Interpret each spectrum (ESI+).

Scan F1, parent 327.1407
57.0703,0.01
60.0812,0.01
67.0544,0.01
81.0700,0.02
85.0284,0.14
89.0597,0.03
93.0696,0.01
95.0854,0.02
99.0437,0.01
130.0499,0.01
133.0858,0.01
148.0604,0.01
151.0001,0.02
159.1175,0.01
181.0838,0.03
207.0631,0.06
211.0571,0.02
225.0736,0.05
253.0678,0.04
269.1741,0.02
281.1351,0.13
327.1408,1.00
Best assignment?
Likely formula C14H24O7 ([M+Na]+, ion C14H24NaO7+). Class: Carboxylic acids and derivatives. Confidence 0.97. RT 4.8 min.
Structure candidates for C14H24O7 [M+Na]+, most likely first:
- 1,3-Dibutyl citrate, CCCCOC(=O)CC(O)(CC(=O)OCCCC)C(=O)O (0.14)
- CC(C)COC(=O)CC(O)(CC(=O)OCC(C)C)C(=O)O (0.04)
- something else (0.82)
Assigned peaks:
- 57.0703: C4H9+
- 67.0544: C5H7+
- 81.0700: C6H9+
- 85.0284: C4H5O2+
- 89.0597: C4H9O2+
- 93.0696: C7H9+
- 95.0854: C7H11+
- 99.0437: C5H7O2+
- 133.0858: C6H13O3+
- 151.0001: C5H4NaO4+
- 159.1175: C12H15+
- 181.0838: C8H14NaO3+
- 207.0631: C9H12NaO4+
- 211.0571: C8H12NaO5+
- 225.0736: C9H14NaO5+
- 253.0678: C10H14NaO6+ (C4H10O lost)
- 281.1351: C13H22NaO5+ (CH2O2 lost)
- 327.1408: C14H24NaO7+ precursor

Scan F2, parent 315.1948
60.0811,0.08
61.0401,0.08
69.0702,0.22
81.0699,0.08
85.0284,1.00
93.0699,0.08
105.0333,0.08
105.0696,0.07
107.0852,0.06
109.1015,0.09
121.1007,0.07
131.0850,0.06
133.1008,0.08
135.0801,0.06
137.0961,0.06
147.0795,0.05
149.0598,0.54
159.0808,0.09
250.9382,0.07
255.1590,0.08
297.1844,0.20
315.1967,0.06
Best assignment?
Composition C20H27O3+; not identified further. Confidence 1.00. RT 4.9 min.
Assigned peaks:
- 69.0702: C5H9+
- 81.0699: C6H9+
- 85.0284: C4H5O2+
- 93.0699: C7H9+
- 105.0333: C7H5O+
- 105.0696: C8H9+
- 107.0852: C8H11+
- 109.1015: C8H13+
- 121.1007: C9H13+
- 131.0850: C10H11+
- 133.1008: C10H13+
- 135.0801: C9H11O+
- 137.0961: C9H13O+
- 147.0795: C10H11O+
- 149.0598: C9H9O2+
- 159.0808: C11H11O+
- 297.1844: C20H25O2+ (H2O lost)
- 315.1967: C20H27O3+ precursor

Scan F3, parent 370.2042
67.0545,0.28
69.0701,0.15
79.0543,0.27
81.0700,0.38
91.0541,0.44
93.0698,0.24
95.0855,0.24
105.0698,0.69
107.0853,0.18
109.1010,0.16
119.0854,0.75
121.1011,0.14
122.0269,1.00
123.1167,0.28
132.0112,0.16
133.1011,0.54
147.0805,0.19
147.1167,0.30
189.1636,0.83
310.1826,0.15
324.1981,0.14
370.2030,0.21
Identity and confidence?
Likely formula C19H31NO4S ([M+H]+, ion C19H32NO4S+). Confidence 0.92. RT 4.9 min.
Structure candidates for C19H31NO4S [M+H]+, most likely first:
- CCCCCCCC=CC=CC=CC(CC(=O)O)SCC(N)C(=O)O (in silico) (0.14)
- something else (0.86)
Assigned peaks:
- 67.0545: C5H7+
- 69.0701: C5H9+
- 79.0543: C6H7+
- 81.0700: C6H9+
- 91.0541: C7H7+
- 93.0698: C7H9+
- 95.0855: C7H11+
- 105.0698: C8H9+
- 107.0853: C8H11+
- 109.1010: C8H13+
- 119.0854: C9H11+
- 121.1011: C9H13+
- 122.0269: C3H8NO2S+
- 123.1167: C9H15+
- 132.0112: C4H6NO2S+
- 133.1011: C10H13+
- 147.0805: C10H11O+
- 147.1167: C11H15+
- 189.1636: C14H21+
- 310.1826: C17H28NO2S+ (C2H4O2 lost)
- 324.1981: C18H30NO2S+ (CH2O2 lost)
- 370.2030: C19H32NO4S+ precursor

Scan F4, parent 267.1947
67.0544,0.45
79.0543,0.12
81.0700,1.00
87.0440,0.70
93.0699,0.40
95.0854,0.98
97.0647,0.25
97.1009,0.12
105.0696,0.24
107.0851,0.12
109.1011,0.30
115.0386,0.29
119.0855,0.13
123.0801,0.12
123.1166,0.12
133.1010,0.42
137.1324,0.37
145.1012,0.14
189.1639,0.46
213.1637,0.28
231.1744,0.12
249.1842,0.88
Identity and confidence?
Composition C16H27O3+; not identified further. Confidence 1.00. RT 4.9 min.
Assigned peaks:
- 67.0544: C5H7+
- 79.0543: C6H7+
- 81.0700: C6H9+
- 87.0440: C4H7O2+
- 93.0699: C7H9+
- 95.0854: C7H11+
- 97.0647: C6H9O+
- 97.1009: C7H13+
- 105.0696: C8H9+
- 107.0851: C8H11+
- 109.1011: C8H13+
- 115.0386: C5H7O3+
- 119.0855: C9H11+
- 123.0801: C8H11O+
- 123.1166: C9H15+
- 133.1010: C10H13+
- 137.1324: C10H17+
- 145.1012: C11H13+
- 189.1639: C14H21+ (C2H6O3 lost)
- 213.1637: C16H21+ (3 H2O lost)
- 231.1744: C16H23O+ (2 H2O lost)
- 249.1842: C16H25O2+ (H2O lost)

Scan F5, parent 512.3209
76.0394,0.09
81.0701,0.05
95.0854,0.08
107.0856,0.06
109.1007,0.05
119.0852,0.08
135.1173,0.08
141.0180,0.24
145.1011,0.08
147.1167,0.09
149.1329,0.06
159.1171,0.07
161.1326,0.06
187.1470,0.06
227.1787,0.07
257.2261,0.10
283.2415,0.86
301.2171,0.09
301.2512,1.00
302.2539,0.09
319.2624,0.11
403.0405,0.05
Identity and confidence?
Likely formula C27H42O8 ([M+NH4]+, ion C27H46NO8+). Class: Steroids and steroid derivatives. Confidence 0.94. RT 5.0 min.
Structure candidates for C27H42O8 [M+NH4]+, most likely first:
- CC(=O)C1CCC2C3CCC4CC(OC5OC(C(=O)O)C(O)C(O)C5O)CCC4(C)C3CCC12C (in silico) (0.19)
- something else (0.81)
Assigned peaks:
- 81.0701: C6H9+
- 95.0854: C7H11+
- 107.0856: C8H11+
- 109.1007: C8H13+
- 119.0852: C9H11+
- 135.1173: C10H15+
- 141.0180: C6H5O4+
- 145.1011: C11H13+
- 147.1167: C11H15+
- 149.1329: C11H17+
- 159.1171: C12H15+
- 161.1326: C12H17+
- 227.1787: C17H23+
- 257.2261: C19H29+
- 283.2415: C21H31+
- 301.2171: C20H29O2+
- 301.2512: C21H33O+
- 319.2624: C21H35O2+

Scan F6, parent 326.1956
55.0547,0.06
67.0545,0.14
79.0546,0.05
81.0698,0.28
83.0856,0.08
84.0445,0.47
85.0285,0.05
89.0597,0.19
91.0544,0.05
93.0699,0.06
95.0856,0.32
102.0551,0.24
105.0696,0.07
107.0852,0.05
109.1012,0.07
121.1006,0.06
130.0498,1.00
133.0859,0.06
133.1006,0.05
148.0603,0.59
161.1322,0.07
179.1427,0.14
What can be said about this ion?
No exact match. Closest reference: 3-hydroxylauroyl glutamic acid, CCCCCCCCCC(O)CC(=O)NC(CCC(=O)O)C(=O)O ([M+H-H2O]+ 328.2118), shifted by -2.0157 (-H2). That gives C17H28NO5+. The link is tentative. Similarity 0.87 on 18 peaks. RT 5.0 min.
Assigned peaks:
- 55.0547: C4H7+
- 67.0545: C5H7+
- 79.0546: C6H7+
- 81.0698: C6H9+
- 83.0856: C6H11+
- 84.0445: C4H6NO+
- 85.0285: C4H5O2+
- 91.0544: C7H7+
- 93.0699: C7H9+
- 95.0856: C7H11+
- 102.0551: C4H8NO2+
- 105.0696: C8H9+
- 107.0852: C8H11+
- 109.1012: C8H13+
- 121.1006: C9H13+
- 130.0498: C5H8NO3+
- 133.1006: C10H13+
- 148.0603: C5H10NO4+
- 161.1322: C12H17+
- 179.1427: C12H19O+

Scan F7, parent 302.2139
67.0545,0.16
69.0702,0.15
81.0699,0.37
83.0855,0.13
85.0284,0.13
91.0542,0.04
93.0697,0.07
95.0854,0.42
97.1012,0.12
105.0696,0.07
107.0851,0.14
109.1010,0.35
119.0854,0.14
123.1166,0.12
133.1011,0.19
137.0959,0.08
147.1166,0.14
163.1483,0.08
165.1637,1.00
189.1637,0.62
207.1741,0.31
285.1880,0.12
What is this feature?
Best ion formula, uncertain: C16H32NO2S+. Confidence 0.81. RT 5.1 min.
Assigned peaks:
- 67.0545: C5H7+
- 69.0702: C5H9+
- 81.0699: C6H9+
- 83.0855: C6H11+
- 85.0284: C4H5O2+
- 91.0542: C7H7+
- 93.0697: C7H9+
- 95.0854: C7H11+
- 97.1012: C7H13+
- 105.0696: C8H9+
- 107.0851: C8H11+
- 109.1010: C8H13+
- 119.0854: C9H11+
- 123.1166: C9H15+
- 133.1011: C10H13+
- 137.0959: C9H13O+
- 147.1166: C11H15+
- 163.1483: C12H19+
- 165.1637: C12H21+
- 189.1637: C14H21+
- 207.1741: C14H23O+ (C2H9NOS lost)
- 285.1880: C16H29O2S+ (NH3 lost)

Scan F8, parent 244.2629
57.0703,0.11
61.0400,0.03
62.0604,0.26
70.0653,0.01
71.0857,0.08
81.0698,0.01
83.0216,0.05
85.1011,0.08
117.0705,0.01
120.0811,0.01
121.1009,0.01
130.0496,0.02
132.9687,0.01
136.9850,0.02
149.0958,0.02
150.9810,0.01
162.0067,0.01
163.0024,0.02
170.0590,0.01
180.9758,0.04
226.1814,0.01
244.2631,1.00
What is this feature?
Likely formula C15H33NO ([M+H]+, ion C15H34NO+). Confidence 0.94. RT 5.2 min.
Structure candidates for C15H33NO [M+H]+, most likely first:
- 2-(tridecan-2-ylamino)ethanol, CCCCCCCCCCCC(C)NCCO (0.15)
- something else (0.85)
Assigned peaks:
- 57.0703: C4H9+
- 62.0604: C2H8NO+
- 71.0857: C5H11+
- 81.0698: C6H9+
- 85.1011: C6H13+
- 244.2631: C15H34NO+ precursor

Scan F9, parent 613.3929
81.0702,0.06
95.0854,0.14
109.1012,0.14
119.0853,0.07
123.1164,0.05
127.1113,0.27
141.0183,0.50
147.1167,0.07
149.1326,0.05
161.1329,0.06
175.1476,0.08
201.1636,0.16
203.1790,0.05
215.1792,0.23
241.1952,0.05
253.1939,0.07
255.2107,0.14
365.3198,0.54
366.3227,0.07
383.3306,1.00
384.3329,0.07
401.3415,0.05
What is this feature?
Likely formula C33H56O10 ([M+H]+, ion C33H57O10+). Class: Steroids and steroid derivatives. Confidence 0.96. RT 5.2 min.
Assigned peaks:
- 81.0702: C6H9+
- 95.0854: C7H11+
- 109.1012: C8H13+
- 119.0853: C9H11+
- 123.1164: C9H15+
- 127.1113: C8H15O+
- 141.0183: C6H5O4+
- 147.1167: C11H15+
- 149.1326: C11H17+
- 161.1329: C12H17+
- 175.1476: C13H19+
- 201.1636: C15H21+
- 203.1790: C15H23+
- 215.1792: C16H23+
- 241.1952: C18H25+
- 253.1939: C19H25+
- 255.2107: C19H27+
- 383.3306: C27H43O+
- 401.3415: C27H45O2+

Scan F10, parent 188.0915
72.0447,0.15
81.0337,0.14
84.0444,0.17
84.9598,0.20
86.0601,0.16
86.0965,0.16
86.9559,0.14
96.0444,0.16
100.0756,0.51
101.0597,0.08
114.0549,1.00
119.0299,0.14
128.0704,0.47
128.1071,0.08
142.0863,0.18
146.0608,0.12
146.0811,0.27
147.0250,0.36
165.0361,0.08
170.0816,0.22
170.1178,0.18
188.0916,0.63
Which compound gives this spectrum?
Likely formula C8H13NO4 ([M+H]+, ion C8H14NO4+). Confidence 0.79. RT 5.2 min.
Assigned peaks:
- 72.0447: C3H6NO+
- 81.0337: C5H5O+
- 84.0444: C4H6NO+
- 86.0601: C4H8NO+
- 86.0965: C5H12N+
- 96.0444: C5H6NO+ (C3H8O3 lost)
- 100.0756: C5H10NO+ (C3H4O3 lost)
- 101.0597: C5H9O2+ (C3H5NO2 lost)
- 114.0549: C5H8NO2+ (C3H6O2 lost)
- 128.0704: C6H10NO2+ (C2H4O2 lost)
- 142.0863: C7H12NO2+ (CH2O2 lost)
- 146.0811: C6H12NO3+ (C2H2O lost)
- 170.0816: C8H12NO3+ (H2O lost)
- 188.0916: C8H14NO4+ precursor

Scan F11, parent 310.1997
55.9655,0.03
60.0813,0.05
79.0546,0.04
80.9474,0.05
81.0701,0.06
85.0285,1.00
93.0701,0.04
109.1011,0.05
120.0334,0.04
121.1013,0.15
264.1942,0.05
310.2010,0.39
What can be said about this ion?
Composition C17H28NO4+; not identified further. Class: Fatty Acyls. Confidence 1.00. RT 5.2 min.
Assigned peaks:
- 60.0813: C3H10N+
- 81.0701: C6H9+
- 85.0285: C4H5O2+
- 93.0701: C7H9+
- 109.1011: C8H13+
- 121.1013: C9H13+
- 310.2010: C17H28NO4+ precursor

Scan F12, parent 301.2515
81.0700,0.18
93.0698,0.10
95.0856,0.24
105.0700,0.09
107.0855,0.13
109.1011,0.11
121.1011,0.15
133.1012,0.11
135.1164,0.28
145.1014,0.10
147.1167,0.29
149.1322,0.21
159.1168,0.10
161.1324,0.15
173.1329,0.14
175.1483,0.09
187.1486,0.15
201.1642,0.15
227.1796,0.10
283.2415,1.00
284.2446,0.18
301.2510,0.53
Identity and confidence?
Composition C21H33O+; not identified further. Class: Steroids and steroid derivatives. Confidence 1.00. RT 5.3 min.
Assigned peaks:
- 81.0700: C6H9+
- 93.0698: C7H9+
- 95.0856: C7H11+
- 105.0700: C8H9+
- 107.0855: C8H11+
- 109.1011: C8H13+
- 121.1011: C9H13+
- 133.1012: C10H13+
- 135.1164: C10H15+
- 145.1014: C11H13+
- 147.1167: C11H15+
- 149.1322: C11H17+
- 159.1168: C12H15+
- 161.1324: C12H17+
- 173.1329: C13H17+
- 175.1483: C13H19+
- 187.1486: C14H19+
- 201.1642: C15H21+
- 227.1796: C17H23+ (C4H10O lost)
- 283.2415: C21H31+ (H2O lost)
- 301.2510: C21H33O+ precursor

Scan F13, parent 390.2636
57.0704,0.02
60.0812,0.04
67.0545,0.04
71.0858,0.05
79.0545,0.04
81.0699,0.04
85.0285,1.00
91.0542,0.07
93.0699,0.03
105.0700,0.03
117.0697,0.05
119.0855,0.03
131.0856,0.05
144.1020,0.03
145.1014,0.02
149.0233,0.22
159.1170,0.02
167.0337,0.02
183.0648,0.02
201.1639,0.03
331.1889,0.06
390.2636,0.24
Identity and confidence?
Composition C23H36NO4+; not identified further. Class: Fatty Acyls. Confidence 0.99. RT 5.3 min.
Assigned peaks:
- 60.0812: C3H10N+
- 67.0545: C5H7+
- 71.0858: C5H11+
- 81.0699: C6H9+
- 85.0285: C4H5O2+
- 91.0542: C7H7+
- 117.0697: C9H9+
- 131.0856: C10H11+
- 149.0233: C8H5O3+
- 331.1889: C20H27O4+ (C3H9N lost)
- 390.2636: C23H36NO4+ precursor

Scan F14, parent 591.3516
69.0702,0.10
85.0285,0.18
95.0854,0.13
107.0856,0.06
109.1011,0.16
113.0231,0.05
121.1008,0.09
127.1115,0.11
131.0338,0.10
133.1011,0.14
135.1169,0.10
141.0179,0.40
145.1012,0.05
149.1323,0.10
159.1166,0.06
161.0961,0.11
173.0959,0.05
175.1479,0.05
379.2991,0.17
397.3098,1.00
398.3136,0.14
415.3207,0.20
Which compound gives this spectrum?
Likely formula C33H50O9 ([M+H]+, ion C33H51O9+). Class: Steroids and steroid derivatives. Confidence 0.78. RT 5.4 min.
Assigned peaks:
- 69.0702: C5H9+
- 85.0285: C4H5O2+
- 95.0854: C7H11+
- 107.0856: C8H11+
- 109.1011: C8H13+
- 113.0231: C5H5O3+
- 121.1008: C9H13+
- 127.1115: C8H15O+
- 131.0338: C5H7O4+
- 133.1011: C10H13+
- 135.1169: C10H15+
- 141.0179: C6H5O4+
- 145.1012: C11H13+
- 149.1323: C11H17+
- 159.1166: C12H15+
- 161.0961: C11H13O+
- 173.0959: C12H13O+
- 175.1479: C13H19+
- 379.2991: C27H39O+
- 397.3098: C27H41O2+
- 415.3207: C27H43O3+

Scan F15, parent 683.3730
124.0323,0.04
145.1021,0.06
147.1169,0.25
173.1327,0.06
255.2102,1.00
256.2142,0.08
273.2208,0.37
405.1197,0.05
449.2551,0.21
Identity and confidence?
Ion C37H45F2N10O+; neutral C37H44F2N10O, RDBE 20; structure open. RT 5.4 min.
Assigned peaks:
- 147.1169: C11H15+
- 449.2551: C24H30FN8+

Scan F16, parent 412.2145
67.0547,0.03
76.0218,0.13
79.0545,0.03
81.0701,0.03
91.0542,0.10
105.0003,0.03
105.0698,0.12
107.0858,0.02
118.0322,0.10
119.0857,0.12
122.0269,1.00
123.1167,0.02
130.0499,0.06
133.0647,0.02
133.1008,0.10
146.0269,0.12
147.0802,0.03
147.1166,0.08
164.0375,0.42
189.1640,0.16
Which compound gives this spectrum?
Likely formula C21H33NO5S ([M+H]+, ion C21H34NO5S+). Class: Carboxylic acids and derivatives. Confidence 0.93. RT 5.7 min.
Structure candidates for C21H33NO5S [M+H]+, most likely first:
- CCCCCCCC=CC=CC=CC(CC(=O)O)SCC(NC(C)=O)C(=O)O (in silico) (0.14)
- CCCCCC=CC=CC=CC(CCCC(=O)O)SCC(NC(C)=O)C(=O)O (in silico) (0.03)
- something else (0.83)
Assigned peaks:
- 76.0218: C2H6NS+
- 91.0542: C7H7+
- 105.0698: C8H9+
- 118.0322: C4H8NOS+
- 119.0857: C9H11+
- 122.0269: C3H8NO2S+
- 130.0499: C5H8NO3+
- 133.1008: C10H13+
- 146.0269: C5H8NO2S+
- 147.1166: C11H15+
- 164.0375: C5H10NO3S+
- 189.1640: C14H21+

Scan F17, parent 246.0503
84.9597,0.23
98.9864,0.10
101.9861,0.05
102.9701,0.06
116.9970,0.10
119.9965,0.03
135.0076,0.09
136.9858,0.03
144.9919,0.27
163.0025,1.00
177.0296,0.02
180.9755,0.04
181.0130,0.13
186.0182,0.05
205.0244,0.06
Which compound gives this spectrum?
No annotation. RT 5.9 min.

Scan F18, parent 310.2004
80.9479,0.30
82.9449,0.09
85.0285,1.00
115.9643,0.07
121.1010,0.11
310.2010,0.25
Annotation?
Composition C17H28NO4+; not identified further. Class: Fatty Acyls. Confidence 0.96. RT 6.3 min.
Assigned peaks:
- 85.0285: C4H5O2+
- 121.1010: C9H13+
- 310.2010: C17H28NO4+ precursor

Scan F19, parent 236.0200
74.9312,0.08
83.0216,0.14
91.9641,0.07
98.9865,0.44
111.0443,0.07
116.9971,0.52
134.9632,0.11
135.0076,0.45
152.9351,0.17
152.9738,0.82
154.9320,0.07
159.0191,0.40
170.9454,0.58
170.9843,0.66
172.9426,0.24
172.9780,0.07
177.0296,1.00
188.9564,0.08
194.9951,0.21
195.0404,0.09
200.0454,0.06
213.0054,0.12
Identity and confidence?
Not annotated. RT 6.9 min.

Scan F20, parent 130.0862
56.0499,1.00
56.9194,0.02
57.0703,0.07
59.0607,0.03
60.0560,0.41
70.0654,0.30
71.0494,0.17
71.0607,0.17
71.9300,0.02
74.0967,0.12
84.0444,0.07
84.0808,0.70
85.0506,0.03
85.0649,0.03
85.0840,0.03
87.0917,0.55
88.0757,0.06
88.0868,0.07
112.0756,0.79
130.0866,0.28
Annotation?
Likely formula C6H11NO2 ([M+H]+, ion C6H12NO2+). Confidence 0.85. RT 11.1 min.
Assigned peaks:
- 56.0499: C3H6N+ (C3H6O2 lost)
- 57.0703: C4H9+ (C2H3NO2 lost)
- 70.0654: C4H8N+ (C2H4O2 lost)
- 71.0494: C4H7O+ (C2H5NO lost)
- 74.0967: C4H12N+ (C2O2 lost)
- 84.0444: C4H6NO+ (C2H6O lost)
- 84.0808: C5H10N+ (CH2O2 lost)
- 88.0757: C4H10NO+ (C2H2O lost)
- 112.0756: C6H10NO+ (H2O lost)
- 130.0866: C6H12NO2+ precursor

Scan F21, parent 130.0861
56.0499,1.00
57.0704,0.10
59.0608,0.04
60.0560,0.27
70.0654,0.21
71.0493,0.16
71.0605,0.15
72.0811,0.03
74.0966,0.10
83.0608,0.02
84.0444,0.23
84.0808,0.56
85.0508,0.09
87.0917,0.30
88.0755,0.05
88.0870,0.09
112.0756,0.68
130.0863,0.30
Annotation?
Likely formula C6H11NO2 ([M+H]+, ion C6H12NO2+). Confidence 0.85. RT 11.6 min.
Assigned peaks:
- 56.0499: C3H6N+ (C3H6O2 lost)
- 57.0704: C4H9+ (C2H3NO2 lost)
- 70.0654: C4H8N+ (C2H4O2 lost)
- 71.0493: C4H7O+ (C2H5NO lost)
- 74.0966: C4H12N+ (C2O2 lost)
- 84.0444: C4H6NO+ (C2H6O lost)
- 84.0808: C5H10N+ (CH2O2 lost)
- 88.0755: C4H10NO+ (C2H2O lost)
- 112.0756: C6H10NO+ (H2O lost)
- 130.0863: C6H12NO2+ precursor

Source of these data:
Organism or sample type: Homo sapiens
Mass spectrometer: Q Exactive
Preparation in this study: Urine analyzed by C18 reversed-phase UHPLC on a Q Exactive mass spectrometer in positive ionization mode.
Method: C18 RP-UHPLC positive mode, Q Exactive
Clinical group: healthy
Material: urine
Study: SEED Grants - - Urine
MassIVE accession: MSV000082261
